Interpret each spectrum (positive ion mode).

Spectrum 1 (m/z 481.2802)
[107.049, 31] (C7H7O+)
[123.044, 5] (C7H7O2+)
[161.060, 6] (C10H9O2+)
[167.071, 18] (C9H11O3+)
[183.066, 12] (C9H11O4+)
[205.123, 10] (C13H17O2+)
[221.081, 11] (C12H13O4+)
[233.118, 77] (C14H17O3+)
[265.144, 100] (C15H21O4+)
[277.144, 26] (C16H21O4+)
-> Precursor ion composition C26H41O8+; no structure assigned. Eluted at 10.5 min.

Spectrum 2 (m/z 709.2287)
[135.044, 38] (C8H7O2+)
[143.049, 8] (C10H7O+)
[145.065, 12] (C10H9O+)
[161.060, 4]
[173.060, 100] (C11H9O2+)
[185.060, 30] (C12H9O2+)
[187.075, 5] (C12H11O2+)
[203.070, 16] (C12H11O3+)
[233.081, 13] (C13H13O4+)
[289.087, 4] (C19H13O3+)
-> Ion formula C40H37O12+; adduct and structure open. Estimated probability 1.00. Eluted at 10.5 min.
Structure candidates for C20H18O6 [2M+H]+, most likely first: Sesamin, c1cc2c(cc1C1OCC3C(c4ccc5c(c4)OCO5)OCC13)OCO2 30%; none of these 70%

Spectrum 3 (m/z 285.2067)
[81.070, 22] (C6H9+)
[93.070, 26] (C7H9+)
[121.101, 41] (C9H13+)
[133.101, 24] (C10H13+)
[147.117, 29] (C11H15+)
[203.180, 32] (C15H23+ (loss of CH6O4))
[221.190, 23] (C15H25O+ (loss of CH2O2 + H2O))
[249.185, 73] (C16H25O2+ (loss of 2 H2O))
[267.196, 22] (C16H27O3+ (loss of H2O))
[285.206, 100] (C16H29O4+ precursor)
-> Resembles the [M+H]+ spectrum of Nephrosteranic acid (CCCCCCCCCCCC1OC(=O)C(C)C1C(=O)O, m/z 299.2217); the precursor differs by -CH2. Likely C16H28O4, observed as [M+H]+. The link is tentative. Eluted at 10.5 min.

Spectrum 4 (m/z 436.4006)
[89.060, 38]
[132.840, 6]
[133.086, 31]
[149.023, 8]
[195.123, 100] (C8H19O5+)
[216.064, 6]
[251.048, 21]
[389.181, 6]
[391.343, 6] (C22H47O5+ (loss of C2H7N))
[436.400, 9] (C24H54NO5+ precursor)
-> Likely formula C24H50O5 ([M+NH4]+, ion C24H54NO5+). Estimated probability 0.93. Eluted at 11.9 min.
Structure candidates for C24H50O5 [M+NH4]+, most likely first: 2-[2-[2-(2-hexadecoxyethoxy)ethoxy]ethoxy]ethanol, CCCCCCCCCCCCCCCCOCCOCCOCCOCCO 51%; none of these 49%

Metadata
Mass spectrometer: Q Exactive
Method: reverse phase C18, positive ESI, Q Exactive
Extract: methanol-water 1:1
Material: Buns
Study: Burger ingredients common human diet
